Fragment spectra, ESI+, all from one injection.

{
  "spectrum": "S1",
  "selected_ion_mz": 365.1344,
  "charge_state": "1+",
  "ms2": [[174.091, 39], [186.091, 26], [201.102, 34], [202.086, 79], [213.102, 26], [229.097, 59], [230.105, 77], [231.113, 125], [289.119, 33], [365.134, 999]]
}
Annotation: Best ion formula, uncertain: C17H21N2O7+. Energy setting: 30.
Peak formulas, by exact mass: 365.134: C17H21N2O7+ precursor | 289.119: C15H17N2O4+ (loss of C2H4O3) | 231.113: C13H15N2O2+ | 230.105: C13H14N2O2+• | 229.097: C13H13N2O2+ | 213.102: C13H13N2O+ | 202.086: C12H12NO2+ | 201.102: C12H13N2O+ | 186.091: C12H12NO+ | 174.091: C11H12NO+

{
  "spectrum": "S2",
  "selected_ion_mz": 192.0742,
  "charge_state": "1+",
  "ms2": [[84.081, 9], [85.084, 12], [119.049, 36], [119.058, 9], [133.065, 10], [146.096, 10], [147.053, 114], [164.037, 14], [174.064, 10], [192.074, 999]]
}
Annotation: Ion C7H11N3NaO2+, likely [M+Na]+ of C7H11N3O2; structure open. Likely class: Carboxylic acids and derivatives. Energy setting: 30.
Peak formulas, by exact mass: 192.074: C7H11N3NaO2+ precursor | 174.064: C7H9N3NaO+ (loss of H2O) | 147.053: C6H8N2NaO+ (loss of CH3NO) | 119.058: C5H8N2Na+ (loss of C2H3NO2) | 84.081: C5H10N+
Chance of each structure for C7H11N3O2 [M+Na]+: 1-Methyl-L-histidine, Cn1cnc(CC(N)C(=O)O)c1: 0.47 | 3-methylhistidine, Cn1cncc1CC(N)C(=O)O: 0.04 | other: 0.49

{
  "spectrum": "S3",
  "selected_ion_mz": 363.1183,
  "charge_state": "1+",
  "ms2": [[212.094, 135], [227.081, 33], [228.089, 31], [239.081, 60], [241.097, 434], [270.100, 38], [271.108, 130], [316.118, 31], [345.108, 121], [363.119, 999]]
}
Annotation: Ion C17H19N2O7+, likely [M+H]+ of C17H18N2O7; structure open. Energy setting: 30.
Peak formulas, by exact mass: 363.119: C17H19N2O7+ precursor | 345.108: C17H17N2O6+ (loss of H2O) | 271.108: C15H15N2O3+ (loss of C2H4O4) | 241.097: C14H13N2O2+ | 239.081: C14H11N2O2+ | 227.081: C13H11N2O2+ | 212.094: C13H12N2O+•
Chance of each structure for C17H18N2O7 [M+H]+: COc1ccc2c(c1)[nH]c1c(C(O)C(O)C(O)C(O)C(=O)O)nccc12 (in silico): 0.11 | other: 0.89

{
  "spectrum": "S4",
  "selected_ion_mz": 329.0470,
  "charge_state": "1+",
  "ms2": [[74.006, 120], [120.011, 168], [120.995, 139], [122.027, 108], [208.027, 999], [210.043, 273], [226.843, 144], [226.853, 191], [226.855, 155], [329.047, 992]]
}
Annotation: Ion C9H17N2O7S2+, likely [M+H]+ of C9H16N2O7S2; structure open. Likely class: Carboxylic acids and derivatives. Energy setting: 30.
Peak formulas, by exact mass: 329.047: C9H17N2O7S2+ precursor | 210.043: C6H12NO5S+ | 208.027: C6H10NO5S+ | 122.027: C3H8NO2S+ | 120.995: C3H5O3S+ | 120.011: C3H6NO2S+ | 74.006: C2H4NS+
Chance of each structure for C9H16N2O7S2 [M+H]+: NC(CSSCC(NC(=O)C(O)CO)C(=O)O)C(=O)O: 0.18 | NC(CSSCC(N)C(=O)OCC(O)C(=O)O)C(=O)O (in silico): 0.05 | other: 0.77

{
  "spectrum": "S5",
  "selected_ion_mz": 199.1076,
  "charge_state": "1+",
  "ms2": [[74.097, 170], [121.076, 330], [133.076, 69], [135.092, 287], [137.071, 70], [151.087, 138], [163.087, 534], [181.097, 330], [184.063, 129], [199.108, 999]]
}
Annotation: Ion C9H15N2O3+, likely [M+H]+ of C9H14N2O3; structure open. Likely class: Diazines. Energy setting: 30.
Peak formulas, by exact mass: 199.108: C9H15N2O3+ precursor | 181.097: C9H13N2O2+ (loss of H2O) | 163.087: C9H11N2O+ (loss of 2 H2O) | 151.087: C8H11N2O+ (loss of CH4O2) | 137.071: C7H9N2O+ (loss of C2H6O2) | 135.092: C8H11N2+ (loss of CH2O2 + H2O) | 133.076: C8H9N2+ (loss of CH6O3) | 121.076: C7H9N2+ (loss of C2H6O3) | 74.097: C4H12N+
Chance of each structure for C9H14N2O3 [M+H]+: 2-Methyl-3-(2',3',4'-trihydroxybutyl)pyrazine, Cc1nccnc1CC(O)C(O)CO: 0.26 | 4-(6-methylpyrazin-2-yl)butane-1,2,3-triol, Cc1cncc(CC(O)C(O)CO)n1: 0.22 | other: 0.52

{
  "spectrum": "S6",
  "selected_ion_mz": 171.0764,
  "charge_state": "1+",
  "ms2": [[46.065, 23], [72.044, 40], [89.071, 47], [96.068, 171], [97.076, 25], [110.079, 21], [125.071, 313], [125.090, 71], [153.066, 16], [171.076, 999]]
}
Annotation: The ion is C7H11N2O3+. Likely class: Azoles. Possibly formed in the source. Energy setting: 30.
Peak formulas, by exact mass: 171.076: C7H11N2O3+ precursor | 153.066: C7H9N2O2+ (loss of H2O) | 125.071: C6H9N2O+ (loss of CH2O2) | 97.076: C5H9N2+ (loss of C2H2O3) | 89.071: C3H9N2O+ (loss of C4H2O2) | 72.044: C3H6NO+ (loss of C4H5NO2) | 46.065: C2H8N+

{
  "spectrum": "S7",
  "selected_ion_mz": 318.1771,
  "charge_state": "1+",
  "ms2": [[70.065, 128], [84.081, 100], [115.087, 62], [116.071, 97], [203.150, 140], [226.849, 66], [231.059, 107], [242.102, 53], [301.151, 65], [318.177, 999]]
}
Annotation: Ion C12H24N5O5+, likely [M+H]+ of C12H23N5O5; structure open. Energy setting: 30.
Peak formulas, by exact mass: 318.177: C12H24N5O5+ precursor | 301.151: C12H21N4O5+ (loss of NH3) | 203.150: C8H19N4O2+ | 116.071: C5H10NO2+ | 115.087: C5H11N2O+ | 84.081: C5H10N+ | 70.065: C4H8N+
Chance of each structure for C12H23N5O5 [M+H]+: CN(C)C(=N)NCCCC(NC(=O)C(N)CC(=O)O)C(=O)O (in silico): 0.15 | other: 0.85

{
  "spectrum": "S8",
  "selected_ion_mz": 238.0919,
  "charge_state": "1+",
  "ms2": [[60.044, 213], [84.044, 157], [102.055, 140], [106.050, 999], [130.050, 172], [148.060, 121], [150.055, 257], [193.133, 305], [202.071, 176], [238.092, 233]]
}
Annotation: Ion C8H16NO7+, likely [M+H]+ of C8H15NO7; structure open. Likely class: Carboxylic acids and derivatives. Energy setting: 30.
Peak formulas, by exact mass: 238.092: C8H16NO7+ precursor | 202.071: C8H12NO5+ (loss of 2 H2O) | 148.060: C5H10NO4+ (loss of C3H6O3) | 130.050: C5H8NO3+ | 106.050: C3H8NO3+ | 102.055: C4H8NO2+ | 84.044: C4H6NO+ | 60.044: C2H6NO+
Chance of each structure for C8H15NO7 [M+H]+: O=C(O)C(CO)NC1OCC(O)C(O)C1O: 0.22 | NC(COC1OCC(O)C(O)C1O)C(=O)O: 0.11 | O=C(O)C(CO)NC1OC(CO)C(O)C1O: 0.04 | other: 0.63

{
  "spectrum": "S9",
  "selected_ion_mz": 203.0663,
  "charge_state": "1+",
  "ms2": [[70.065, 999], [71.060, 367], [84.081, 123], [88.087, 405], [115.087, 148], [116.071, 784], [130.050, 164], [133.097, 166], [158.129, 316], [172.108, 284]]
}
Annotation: The ion is C7H11N2O5+. This ion alone may not settle the call. Energy setting: 30.
Peak formulas, by exact mass: 130.050: C5H8NO3+ (loss of C2H3NO2) | 116.071: C5H10NO2+ (loss of C2HNO3) | 115.087: C5H11N2O+ (loss of C2O4) | 84.081: C5H10N+ | 71.060: C3H7N2+ | 70.065: C4H8N+

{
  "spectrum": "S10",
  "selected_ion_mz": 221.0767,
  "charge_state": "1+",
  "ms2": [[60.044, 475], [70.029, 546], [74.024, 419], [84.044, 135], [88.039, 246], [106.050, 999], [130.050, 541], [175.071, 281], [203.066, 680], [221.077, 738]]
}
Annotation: Ion C7H13N2O6+, likely [M+H]+ of C7H12N2O6; structure open. Energy setting: 30.
Peak formulas, by exact mass: 221.077: C7H13N2O6+ precursor | 203.066: C7H11N2O5+ (loss of H2O) | 175.071: C6H11N2O4+ (loss of CH2O2) | 130.050: C5H8NO3+ (loss of C2H5NO3) | 106.050: C3H8NO3+ | 88.039: C3H6NO2+ | 84.044: C4H6NO+ | 74.024: C2H4NO2+ | 70.029: C3H4NO+ | 60.044: C2H6NO+
Chance of each structure for C7H12N2O6 [M+H]+: beta-Aspartylserine, NC(CC(=O)NC(CO)C(=O)O)C(=O)O: 0.37 | Asp-Ser, NC(CC(=O)O)C(=O)NC(CO)C(=O)O: 0.04 | other: 0.59

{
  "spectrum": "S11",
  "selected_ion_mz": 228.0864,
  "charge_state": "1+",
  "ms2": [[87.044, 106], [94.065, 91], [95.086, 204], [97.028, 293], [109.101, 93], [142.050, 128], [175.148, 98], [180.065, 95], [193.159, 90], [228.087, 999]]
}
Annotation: The ion is C10H14NO5+. Energy setting: 30.
Peak formulas, by exact mass: 228.087: C10H14NO5+ precursor | 180.065: C9H10NO3+ (loss of CH4O2) | 142.050: C6H8NO3+ (loss of C4H6O2) | 109.101: C8H13+ | 97.028: C5H5O2+ | 95.086: C7H11+ | 94.065: C6H8N+ | 87.044: C4H7O2+

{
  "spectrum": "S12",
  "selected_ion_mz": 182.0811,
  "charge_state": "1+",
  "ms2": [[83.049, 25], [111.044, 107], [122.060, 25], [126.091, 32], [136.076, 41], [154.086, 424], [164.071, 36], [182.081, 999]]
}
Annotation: The ion is C9H12NO3+. Energy setting: 30.
Peak formulas, by exact mass: 182.081: C9H12NO3+ precursor | 164.071: C9H10NO2+ (loss of H2O) | 154.086: C8H12NO2+ (loss of CO) | 136.076: C8H10NO+ (loss of CH2O2) | 126.091: C7H12NO+ (loss of C2O2) | 122.060: C7H8NO+ (loss of C2H4O2) | 111.044: C6H7O2+ (loss of C3H5NO) | 83.049: C5H7O+ (loss of C4H5NO2)

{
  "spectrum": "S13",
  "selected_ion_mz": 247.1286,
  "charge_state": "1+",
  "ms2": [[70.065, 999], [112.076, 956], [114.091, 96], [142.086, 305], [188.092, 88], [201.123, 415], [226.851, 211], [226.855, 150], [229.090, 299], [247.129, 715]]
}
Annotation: Ion C10H19N2O5+, likely [M+H]+ of C10H18N2O5; structure open. Likely class: Carboxylic acids and derivatives. Energy setting: 30.
Peak formulas, by exact mass: 247.129: C10H19N2O5+ precursor | 201.123: C9H17N2O3+ (loss of CH2O2) | 188.092: C8H14NO4+ (loss of C2H5NO) | 142.086: C7H12NO2+ | 114.091: C6H12NO+ | 112.076: C6H10NO+ | 70.065: C4H8N+
Chance of each structure for C10H18N2O5 [M+H]+: CC(=O)NCCCC(NC(C)C(=O)O)C(=O)O (in silico): 0.19 | CC(=O)NC(CCCNC(C)C(=O)O)C(=O)O (in silico): 0.03 | other: 0.78

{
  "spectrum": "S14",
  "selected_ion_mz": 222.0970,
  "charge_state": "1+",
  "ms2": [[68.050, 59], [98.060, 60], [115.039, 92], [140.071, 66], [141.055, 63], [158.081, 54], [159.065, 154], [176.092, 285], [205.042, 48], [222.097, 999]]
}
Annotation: The ion is C8H16NO6+. Likely class: Carboxylic acids and derivatives. Energy setting: 30.
Peak formulas, by exact mass: 222.097: C8H16NO6+ precursor | 176.092: C7H14NO4+ (loss of CH2O2) | 159.065: C7H11O4+ (loss of CH5NO2) | 158.081: C7H12NO3+ (loss of CH2O2 + H2O) | 141.055: C7H9O3+ (loss of CH7NO3) | 140.071: C7H10NO2+ (loss of CH6O4) | 115.039: C5H7O3+ | 98.060: C5H8NO+ | 68.050: C4H6N+

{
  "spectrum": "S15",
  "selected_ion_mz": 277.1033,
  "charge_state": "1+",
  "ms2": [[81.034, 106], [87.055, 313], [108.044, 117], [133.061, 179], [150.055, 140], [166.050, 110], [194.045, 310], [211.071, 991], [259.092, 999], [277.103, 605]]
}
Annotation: The ion is C10H17N2O7+. Likely class: Carboxylic acids and derivatives. Energy setting: 30.
Peak formulas, by exact mass: 277.103: C10H17N2O7+ precursor | 259.092: C10H15N2O6+ (loss of H2O) | 211.071: C9H11N2O4+ (loss of CH6O3) | 194.045: C9H8NO4+ (loss of CH9NO3) | 166.050: C8H8NO3+ | 150.055: C8H8NO2+ | 133.061: C4H9N2O3+ | 108.044: C6H6NO+ | 87.055: C3H7N2O+ | 81.034: C5H5O+
Chance of each structure for C10H18N2O8 [M+H-H2O]+: Fructose-asparagine, NC(=O)CC(NCC(=O)C(O)C(O)C(O)CO)C(=O)O: 0.36 | NC(=O)CC(NC(C=O)C(O)C(O)C(O)CO)C(=O)O (in silico): 0.03 | other: 0.61

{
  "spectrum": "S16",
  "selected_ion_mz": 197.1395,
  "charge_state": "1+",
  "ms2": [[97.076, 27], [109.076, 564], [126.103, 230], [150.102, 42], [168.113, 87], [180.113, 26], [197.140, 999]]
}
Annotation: The ion is C9H17N4O+. Likely class: Azoles. Energy setting: 30.
Peak formulas, by exact mass: 197.140: C9H17N4O+ precursor | 180.113: C9H14N3O+ (loss of NH3) | 168.113: C8H14N3O+ (loss of CH3N) | 150.102: C8H12N3+ (loss of CH5NO) | 126.103: C6H12N3+ (loss of C3H5NO) | 109.076: C6H9N2+ (loss of C3H8N2O) | 97.076: C5H9N2+

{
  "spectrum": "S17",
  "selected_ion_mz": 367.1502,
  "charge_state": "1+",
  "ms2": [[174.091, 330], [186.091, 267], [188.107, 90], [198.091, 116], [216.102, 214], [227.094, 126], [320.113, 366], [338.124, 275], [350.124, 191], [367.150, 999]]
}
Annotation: Best ion formula, uncertain: C17H23N2O7+. Energy setting: 30.
Peak formulas, by exact mass: 367.150: C17H23N2O7+ precursor | 350.124: C17H20NO7+ (loss of NH3) | 338.124: C16H20NO7+ (loss of CH3N) | 320.113: C16H18NO6+ (loss of CH5NO) | 227.094: C14H13NO2+• | 216.102: C13H14NO2+ | 198.091: C13H12NO+ | 188.107: C12H14NO+ | 186.091: C12H12NO+ | 174.091: C11H12NO+

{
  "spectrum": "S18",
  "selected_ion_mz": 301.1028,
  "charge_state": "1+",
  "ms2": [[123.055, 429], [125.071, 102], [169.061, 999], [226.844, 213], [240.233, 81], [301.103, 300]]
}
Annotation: The ion is C12H17N2O7+. Energy setting: 30.
Peak formulas, by exact mass: 301.103: C12H17N2O7+ precursor | 169.061: C7H9N2O3+ | 125.071: C6H9N2O+ | 123.055: C6H7N2O+

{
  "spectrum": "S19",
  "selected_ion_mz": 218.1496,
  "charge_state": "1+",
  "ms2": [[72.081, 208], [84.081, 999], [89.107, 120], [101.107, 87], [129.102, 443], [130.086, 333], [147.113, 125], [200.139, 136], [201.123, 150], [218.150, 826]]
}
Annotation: The ion is C9H20N3O3+. Energy setting: 30.
Peak formulas, by exact mass: 218.150: C9H20N3O3+ precursor | 201.123: C9H17N2O3+ (loss of NH3) | 200.139: C9H18N3O2+ (loss of H2O) | 147.113: C6H15N2O2+ (loss of C3H5NO) | 130.086: C6H12NO2+ (loss of C3H8N2O) | 129.102: C6H13N2O+ (loss of C3H7NO2) | 101.107: C5H13N2+ | 89.107: C4H13N2+ | 84.081: C5H10N+ | 72.081: C4H10N+

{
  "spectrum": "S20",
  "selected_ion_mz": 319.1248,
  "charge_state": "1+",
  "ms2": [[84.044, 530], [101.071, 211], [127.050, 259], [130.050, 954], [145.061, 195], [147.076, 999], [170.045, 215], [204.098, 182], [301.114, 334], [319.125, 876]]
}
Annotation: The ion is C11H19N4O7+. Energy setting: 30.
Peak formulas, by exact mass: 319.125: C11H19N4O7+ precursor | 301.114: C11H17N4O6+ (loss of H2O) | 204.098: C7H14N3O4+ | 170.045: C7H8NO4+ | 147.076: C5H11N2O3+ | 145.061: C5H9N2O3+ | 130.050: C5H8NO3+ | 127.050: C5H7N2O2+ | 101.071: C4H9N2O+ | 84.044: C4H6NO+

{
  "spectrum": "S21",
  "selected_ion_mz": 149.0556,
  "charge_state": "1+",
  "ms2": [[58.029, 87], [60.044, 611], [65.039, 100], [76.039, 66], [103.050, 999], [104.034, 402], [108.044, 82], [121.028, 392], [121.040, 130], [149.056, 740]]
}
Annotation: Ion C4H9N2O4+, likely [M+H]+ of C4H8N2O4; structure open. Likely class: Carboxylic acids and derivatives. Energy setting: 30.
Peak formulas, by exact mass: 149.056: C4H9N2O4+ precursor | 104.034: C3H6NO3+ (loss of CH3NO) | 103.050: C3H7N2O2+ (loss of CH2O2) | 76.039: C2H6NO2+ (loss of C2H3NO2) | 60.044: C2H6NO+ (loss of C2H3NO3) | 58.029: C2H4NO+ (loss of C2H5NO3)
Chance of each structure for C4H8N2O4 [M+H]+: 3-Hydroxyasparagine, NC(=O)C(O)C(N)C(=O)O: 0.39 | NC(=O)C(O)C(O)C(N)=O: 0.04 | other: 0.57

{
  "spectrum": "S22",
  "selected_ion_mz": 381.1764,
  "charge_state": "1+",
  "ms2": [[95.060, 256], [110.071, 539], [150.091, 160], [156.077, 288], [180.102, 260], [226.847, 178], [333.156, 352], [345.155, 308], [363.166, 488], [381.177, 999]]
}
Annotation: The ion is C17H25N4O6+. Energy setting: 30.
Peak formulas, by exact mass: 381.177: C17H25N4O6+ precursor | 363.166: C17H23N4O5+ (loss of H2O) | 345.155: C17H21N4O4+ (loss of 2 H2O) | 333.156: C16H21N4O4+ (loss of CH4O2) | 180.102: C10H14NO2+ | 156.077: C6H10N3O2+ | 150.091: C9H12NO+ | 110.071: C5H8N3+ | 95.060: C5H7N2+

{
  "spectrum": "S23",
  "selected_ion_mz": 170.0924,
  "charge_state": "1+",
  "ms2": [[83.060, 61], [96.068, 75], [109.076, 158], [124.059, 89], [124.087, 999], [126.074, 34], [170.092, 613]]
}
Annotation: The ion is C7H12N3O2+. Likely class: Carboxylic acids and derivatives. Possibly formed in the source. Energy setting: 30.
Peak formulas, by exact mass: 170.092: C7H12N3O2+ precursor | 124.087: C6H10N3+ (loss of CH2O2) | 109.076: C6H9N2+ (loss of CH3NO2) | 83.060: C4H7N2+ (loss of C3H5NO2)

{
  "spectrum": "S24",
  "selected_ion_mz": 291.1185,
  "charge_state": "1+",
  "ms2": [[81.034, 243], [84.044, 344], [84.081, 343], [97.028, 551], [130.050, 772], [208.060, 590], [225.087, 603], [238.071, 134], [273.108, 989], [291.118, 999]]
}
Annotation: The ion is C11H19N2O7+. Likely class: Carboxylic acids and derivatives. Energy setting: 30.
Peak formulas, by exact mass: 291.118: C11H19N2O7+ precursor | 273.108: C11H17N2O6+ (loss of H2O) | 238.071: C11H12NO5+ (loss of 2 H2O + NH3) | 225.087: C10H13N2O4+ (loss of CH6O3) | 208.060: C10H10NO4+ (loss of CH9NO3) | 130.050: C5H8NO3+ | 97.028: C5H5O2+ | 84.081: C5H10N+ | 84.044: C4H6NO+ | 81.034: C5H5O+

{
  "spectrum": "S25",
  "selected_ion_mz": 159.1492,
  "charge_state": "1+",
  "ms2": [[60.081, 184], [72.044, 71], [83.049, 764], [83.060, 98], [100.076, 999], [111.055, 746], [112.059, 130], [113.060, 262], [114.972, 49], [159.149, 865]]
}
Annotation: The ion is C8H19N2O+. Energy setting: 30.
Peak formulas, by exact mass: 159.149: C8H19N2O+ precursor | 100.076: C5H10NO+ (loss of C3H9N) | 83.060: C4H7N2+ (loss of C4H12O) | 83.049: C5H7O+ (loss of C3H12N2) | 72.044: C3H6NO+ (loss of C5H13N) | 60.081: C3H10N+ (loss of C5H9NO)
Chance of each structure for C8H19N2O [M]+: (5-amino-5-oxopentyl)-trimethylazanium, C[N+](C)(C)CCCCC(N)=O: 0.16 | CC(CC(N)=O)C[N+](C)(C)C (in silico): 0.15 | (5-amino-5-oxopentan-2-yl)-trimethylazanium, CC(CCC(N)=O)[N+](C)(C)C: 0.09 | other: 0.60

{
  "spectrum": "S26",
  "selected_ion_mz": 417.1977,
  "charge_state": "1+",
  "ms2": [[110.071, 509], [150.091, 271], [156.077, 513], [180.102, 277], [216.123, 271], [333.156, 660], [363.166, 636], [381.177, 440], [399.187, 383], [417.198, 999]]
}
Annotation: Ion C17H29N4O8+, likely [M+H]+ of C17H28N4O8; structure open. Likely class: Carboxylic acids and derivatives. Energy setting: 30.
Peak formulas, by exact mass: 417.198: C17H29N4O8+ precursor | 399.187: C17H27N4O7+ (loss of H2O) | 381.177: C17H25N4O6+ (loss of 2 H2O) | 363.166: C17H23N4O5+ (loss of 3 H2O) | 333.156: C16H21N4O4+ (loss of CH8O4) | 216.123: C10H18NO4+ | 180.102: C10H14NO2+ | 156.077: C6H10N3O2+ | 150.091: C9H12NO+ | 110.071: C5H8N3+
Chance of each structure for C17H28N4O8 [M+H]+: CC(C)C(NCC(=O)C(O)C(O)C(O)CO)C(=O)NC(Cc1cnc[nH]1)C(=O)O (in silico): 0.09 | CC(C)C(NCC1(O)OCC(O)C(O)C1O)C(=O)NC(Cc1cnc[nH]1)C(=O)O: 0.08 | CC(C)C(NCC1(O)OC(CO)C(O)C1O)C(=O)NC(Cc1cnc[nH]1)C(=O)O: 0.06 | other: 0.77

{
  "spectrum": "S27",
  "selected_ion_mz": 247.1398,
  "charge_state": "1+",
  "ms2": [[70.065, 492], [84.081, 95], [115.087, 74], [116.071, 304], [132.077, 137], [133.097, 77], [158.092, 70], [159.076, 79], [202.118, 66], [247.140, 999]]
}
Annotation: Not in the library, but it fragments like Targinine (CN=C(N)NCCCC(N)C(=O)O) offset by +58.0055 = +C2H2O2. That gives C9H18N4O4 ([M+H]+). The scaffold is a hypothesis. Energy setting: 30.
Peak formulas, by exact mass: 247.140: C9H19N4O4+ precursor | 202.118: C8H16N3O3+ (loss of CH3NO) | 158.092: C6H12N3O2+ (loss of C3H7NO2) | 133.097: C5H13N2O2+ | 132.077: C4H10N3O2+ | 116.071: C5H10NO2+ | 115.087: C5H11N2O+ | 70.065: C4H8N+

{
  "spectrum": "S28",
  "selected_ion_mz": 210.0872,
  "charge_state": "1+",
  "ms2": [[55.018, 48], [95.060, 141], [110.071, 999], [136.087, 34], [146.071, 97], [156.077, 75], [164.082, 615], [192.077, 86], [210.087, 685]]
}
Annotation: Level 3: related to the [M+H]+ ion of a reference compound, CCC(=O)NC(Cc1c[nH]cn1)C(=O)O, with -H2 (-2.0157 Da). So [M+H]+ of C9H11N3O3. Most simply two fewer hydrogens (one more ring or double bond), position undetermined. The formula is firmer than the structure. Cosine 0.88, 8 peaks. Energy setting: 30.
Peak formulas, by exact mass: 210.087: C9H12N3O3+ precursor | 192.077: C9H10N3O2+ (loss of H2O) | 164.082: C8H10N3O+ (loss of CH2O2) | 156.077: C6H10N3O2+ (loss of C3H2O) | 110.071: C5H8N3+ | 95.060: C5H7N2+ | 55.018: C3H3O+

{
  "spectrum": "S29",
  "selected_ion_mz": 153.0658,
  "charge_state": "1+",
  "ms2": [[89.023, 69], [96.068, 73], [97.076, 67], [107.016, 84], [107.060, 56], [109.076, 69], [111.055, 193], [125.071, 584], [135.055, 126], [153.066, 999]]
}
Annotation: The ion is C7H9N2O2+. Energy setting: 30.
Peak formulas, by exact mass: 153.066: C7H9N2O2+ precursor | 135.055: C7H7N2O+ (loss of H2O) | 125.071: C6H9N2O+ (loss of CO) | 111.055: C5H7N2O+ (loss of C2H2O) | 109.076: C6H9N2+ (loss of CO2) | 107.060: C6H7N2+ (loss of CH2O2) | 97.076: C5H9N2+ (loss of C2O2)

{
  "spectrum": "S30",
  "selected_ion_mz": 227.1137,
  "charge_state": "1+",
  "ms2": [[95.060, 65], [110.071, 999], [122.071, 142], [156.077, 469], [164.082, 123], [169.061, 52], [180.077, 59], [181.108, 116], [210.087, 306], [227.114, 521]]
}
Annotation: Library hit: Carnosine; C9H14N4O3; [M+H]+; NCCC(O)=NC(Cc1cnc[nH]1)C(=O)O. Energy setting: 30.
Peak formulas, by exact mass: 227.114: C9H15N4O3+ precursor | 210.087: C9H12N3O3+ (loss of NH3) | 181.108: C8H13N4O+ (loss of CH2O2) | 180.077: C8H10N3O2+ (loss of CH5NO) | 164.082: C8H10N3O+ (loss of CH5NO2) | 156.077: C6H10N3O2+ (loss of C3H5NO) | 122.071: C6H8N3+ | 110.071: C5H8N3+ histidine immonium | 95.060: C5H7N2+

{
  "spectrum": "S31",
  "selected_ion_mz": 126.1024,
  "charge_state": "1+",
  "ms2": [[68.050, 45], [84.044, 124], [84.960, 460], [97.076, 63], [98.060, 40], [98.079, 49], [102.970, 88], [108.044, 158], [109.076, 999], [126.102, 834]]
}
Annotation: The ion is C6H12N3+. This ion alone may not settle the call. Energy setting: 30.
Peak formulas, by exact mass: 126.102: C6H12N3+ precursor | 109.076: C6H9N2+ (loss of NH3) | 97.076: C5H9N2+ (loss of CH3N) | 68.050: C4H6N+ (loss of C2H6N2)

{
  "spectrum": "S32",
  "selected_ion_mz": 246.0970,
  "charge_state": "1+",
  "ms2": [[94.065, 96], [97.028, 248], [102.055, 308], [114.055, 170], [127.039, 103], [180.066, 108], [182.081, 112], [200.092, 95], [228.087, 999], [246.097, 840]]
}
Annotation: The ion is C10H16NO6+. Energy setting: 30.
Peak formulas, by exact mass: 246.097: C10H16NO6+ precursor | 228.087: C10H14NO5+ (loss of H2O) | 200.092: C9H14NO4+ (loss of CH2O2) | 182.081: C9H12NO3+ (loss of CH2O2 + H2O) | 180.066: C9H10NO3+ (loss of CH6O3) | 127.039: C6H7O3+ | 114.055: C5H8NO2+ | 102.055: C4H8NO2+ | 97.028: C5H5O2+ | 94.065: C6H8N+

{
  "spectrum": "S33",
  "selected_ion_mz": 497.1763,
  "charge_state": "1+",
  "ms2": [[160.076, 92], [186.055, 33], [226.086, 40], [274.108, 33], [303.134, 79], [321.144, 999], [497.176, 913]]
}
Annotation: Best formula C22H28N2O11 as [M+H]+; not identified further. Energy setting: 30.
Peak formulas, by exact mass: 497.176: C22H29N2O11+ precursor | 321.144: C16H21N2O5+ | 303.134: C16H19N2O4+ | 160.076: C10H10NO+

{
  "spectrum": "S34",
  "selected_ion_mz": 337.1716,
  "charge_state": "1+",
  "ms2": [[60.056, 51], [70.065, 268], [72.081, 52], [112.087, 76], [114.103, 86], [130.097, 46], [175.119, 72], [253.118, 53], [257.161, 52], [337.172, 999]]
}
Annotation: The ion is C12H25N4O7+. Energy setting: 30.
Peak formulas, by exact mass: 337.172: C12H25N4O7+ precursor | 257.161: C11H21N4O3+ (loss of CH4O4) | 175.119: C6H15N4O2+ | 130.097: C5H12N3O+ | 114.103: C5H12N3+ | 112.087: C5H10N3+ | 72.081: C4H10N+ | 70.065: C4H8N+

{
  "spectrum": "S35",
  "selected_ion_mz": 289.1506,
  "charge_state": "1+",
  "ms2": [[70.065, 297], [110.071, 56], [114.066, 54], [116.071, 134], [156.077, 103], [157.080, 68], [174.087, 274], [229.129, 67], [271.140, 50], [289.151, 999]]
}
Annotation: Ion C11H21N4O5+, likely [M+H]+ of C11H20N4O5; structure open. Likely class: Carboxylic acids and derivatives. Energy setting: 30.
Peak formulas, by exact mass: 289.151: C11H21N4O5+ precursor | 271.140: C11H19N4O4+ (loss of H2O) | 229.129: C9H17N4O3+ (loss of C2H4O2) | 174.087: C6H12N3O3+ | 156.077: C6H10N3O2+ | 116.071: C5H10NO2+ | 114.066: C4H8N3O+ | 110.071: C5H8N3+ | 70.065: C4H8N+
Chance of each structure for C11H20N4O5 [M+H]+: NC(CCCN=C1NC(=O)C(CC(O)CO)N1)C(=O)O: 0.49 | CC1(C(O)CO)NC(=NCCCC(N)C(=O)O)NC1=O: 0.06 | other: 0.45

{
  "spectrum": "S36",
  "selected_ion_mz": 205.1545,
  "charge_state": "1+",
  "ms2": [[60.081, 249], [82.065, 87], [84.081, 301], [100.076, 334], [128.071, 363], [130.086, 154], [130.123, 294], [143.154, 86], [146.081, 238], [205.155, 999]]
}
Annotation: The ion is C9H21N2O3+. Energy setting: 30.
Peak formulas, by exact mass: 205.155: C9H21N2O3+ precursor | 146.081: C6H12NO3+ (loss of C3H9N) | 143.154: C8H19N2+ (loss of CH2O3) | 130.123: C7H16NO+ (loss of C2H5NO2) | 130.086: C6H12NO2+ (loss of C3H9NO) | 128.071: C6H10NO2+ (loss of C3H11NO) | 100.076: C5H10NO+ | 84.081: C5H10N+ | 82.065: C5H8N+ | 60.081: C3H10N+

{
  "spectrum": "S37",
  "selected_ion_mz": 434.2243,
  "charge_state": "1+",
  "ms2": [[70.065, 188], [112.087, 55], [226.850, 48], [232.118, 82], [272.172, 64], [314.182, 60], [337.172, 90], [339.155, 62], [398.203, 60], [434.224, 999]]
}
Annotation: Ion C17H32N5O8+, likely [M+H]+ of C17H31N5O8; structure open. Likely class: Carboxylic acids and derivatives. Energy setting: 30.
Peak formulas, by exact mass: 434.224: C17H32N5O8+ precursor | 398.203: C17H28N5O6+ (loss of 2 H2O) | 339.155: C16H23N2O6+ (loss of CH9N3O2) | 337.172: C12H25N4O7+ (loss of C5H7NO) | 314.182: C13H24N5O4+ | 272.172: C11H22N5O3+ | 232.118: C10H18NO5+ | 112.087: C5H10N3+ | 70.065: C4H8N+

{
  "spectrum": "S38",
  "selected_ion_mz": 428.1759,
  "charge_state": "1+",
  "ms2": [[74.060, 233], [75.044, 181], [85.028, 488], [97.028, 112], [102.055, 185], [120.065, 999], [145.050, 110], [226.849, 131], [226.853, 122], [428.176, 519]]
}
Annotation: The ion is C16H30NO12+. Likely class: Organooxygen compounds. Energy setting: 30.
Peak formulas, by exact mass: 428.176: C16H30NO12+ precursor | 145.050: C6H9O4+ | 120.065: C4H10NO3+ | 102.055: C4H8NO2+ | 97.028: C5H5O2+ | 85.028: C4H5O2+ | 75.044: C3H7O2+ | 74.060: C3H8NO+
